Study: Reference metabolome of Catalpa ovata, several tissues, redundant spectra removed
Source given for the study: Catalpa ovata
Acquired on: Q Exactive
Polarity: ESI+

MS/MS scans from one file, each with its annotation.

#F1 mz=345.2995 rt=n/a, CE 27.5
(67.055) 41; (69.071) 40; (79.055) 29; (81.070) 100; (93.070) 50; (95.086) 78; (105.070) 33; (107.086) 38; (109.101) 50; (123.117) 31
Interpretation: Composition C20H41O4+; not identified further.
Peak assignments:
- m/z 123.117 C9H15+
- m/z 109.101 C8H13+
- m/z 107.086 C8H11+
- m/z 105.070 C8H9+
- m/z 95.086 C7H11+
- m/z 93.070 C7H9+
- m/z 81.070 C6H9+
- m/z 79.055 C6H7+
- m/z 69.071 C5H9+
- m/z 67.055 C5H7+

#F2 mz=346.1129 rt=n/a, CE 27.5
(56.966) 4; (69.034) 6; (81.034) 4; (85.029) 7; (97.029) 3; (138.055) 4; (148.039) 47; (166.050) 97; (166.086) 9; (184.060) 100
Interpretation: Composition C14H20NO9+; not identified further.
Peak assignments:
- m/z 184.060 C8H10NO4+
- m/z 166.086 C9H12NO2+
- m/z 166.050 C8H8NO3+
- m/z 148.039 C8H6NO2+
- m/z 85.029 C4H5O2+
- m/z 69.034 C4H5O+

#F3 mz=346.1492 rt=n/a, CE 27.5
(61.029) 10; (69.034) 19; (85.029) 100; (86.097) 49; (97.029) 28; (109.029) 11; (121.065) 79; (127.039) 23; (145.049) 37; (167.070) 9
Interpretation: Composition C15H24NO8+; not identified further.
Peak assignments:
- m/z 167.070 C9H11O3+
- m/z 145.049 C6H9O4+
- m/z 127.039 C6H7O3+
- m/z 121.065 C8H9O+
- m/z 109.029 C6H5O2+
- m/z 97.029 C5H5O2+
- m/z 85.029 C4H5O2+
- m/z 69.034 C4H5O+
- m/z 61.029 C2H5O2+

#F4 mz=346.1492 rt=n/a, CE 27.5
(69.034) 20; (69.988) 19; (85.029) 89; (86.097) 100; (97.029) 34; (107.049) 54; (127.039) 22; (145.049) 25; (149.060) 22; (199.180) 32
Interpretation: Composition C15H24NO8+; not identified further. Likely class: Organooxygen compounds.
Peak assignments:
- m/z 149.060 C9H9O2+
- m/z 145.049 C6H9O4+
- m/z 127.039 C6H7O3+
- m/z 107.049 C7H7O+
- m/z 97.029 C5H5O2+
- m/z 85.029 C4H5O2+
- m/z 69.034 C4H5O+

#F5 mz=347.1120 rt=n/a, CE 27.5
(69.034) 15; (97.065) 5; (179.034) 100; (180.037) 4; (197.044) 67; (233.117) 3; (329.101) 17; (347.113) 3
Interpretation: C18H19O7+; most likely C18H18O7 as [M+H]+. No structure assigned. Likely class: Flavonoids.
Peak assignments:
- m/z 347.113 C18H19O7+ precursor
- m/z 329.101 C18H17O6+
- m/z 197.044 C9H9O5+
- m/z 179.034 C9H7O4+
- m/z 97.065 C6H9O+
- m/z 69.034 C4H5O+

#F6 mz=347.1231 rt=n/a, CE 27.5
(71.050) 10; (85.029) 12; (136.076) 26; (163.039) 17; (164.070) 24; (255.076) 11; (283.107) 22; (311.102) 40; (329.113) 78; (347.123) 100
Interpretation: C17H19N2O6+; most likely C17H18N2O6 as [M+H]+. No structure assigned.
Peak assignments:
- m/z 347.123 C17H19N2O6+ precursor
- m/z 329.113 C17H17N2O5+
- m/z 311.102 C17H15N2O4+
- m/z 283.107 C16H15N2O3+
- m/z 255.076 C14H11N2O3+
- m/z 164.070 C9H10NO2+
- m/z 163.039 C9H7O3+
- m/z 136.076 C8H10NO+
- m/z 85.029 C4H5O2+
- m/z 71.050 C4H7O+

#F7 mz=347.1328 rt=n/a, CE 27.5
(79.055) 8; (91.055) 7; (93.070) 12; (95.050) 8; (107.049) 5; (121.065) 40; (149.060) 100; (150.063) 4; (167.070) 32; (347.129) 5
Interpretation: C15H23O9+; most likely C15H22O9 as [M+H]+. No structure assigned.
Peak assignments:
- m/z 167.070 C9H11O3+
- m/z 149.060 C9H9O2+
- m/z 121.065 C8H9O+
- m/z 107.049 C7H7O+
- m/z 95.050 C6H7O+
- m/z 93.070 C7H9+
- m/z 91.055 C7H7+
- m/z 79.055 C6H7+

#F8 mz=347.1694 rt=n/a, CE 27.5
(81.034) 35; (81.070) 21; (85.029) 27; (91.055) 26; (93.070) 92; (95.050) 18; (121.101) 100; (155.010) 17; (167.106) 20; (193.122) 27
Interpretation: C16H27O8+; most likely C16H26O8 as [M+H]+. No structure assigned.
Peak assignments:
- m/z 193.122 C12H17O2+
- m/z 167.106 C10H15O2+
- m/z 121.101 C9H13+
- m/z 95.050 C6H7O+
- m/z 93.070 C7H9+
- m/z 91.055 C7H7+
- m/z 85.029 C4H5O2+
- m/z 81.070 C6H9+
- m/z 81.034 C5H5O+
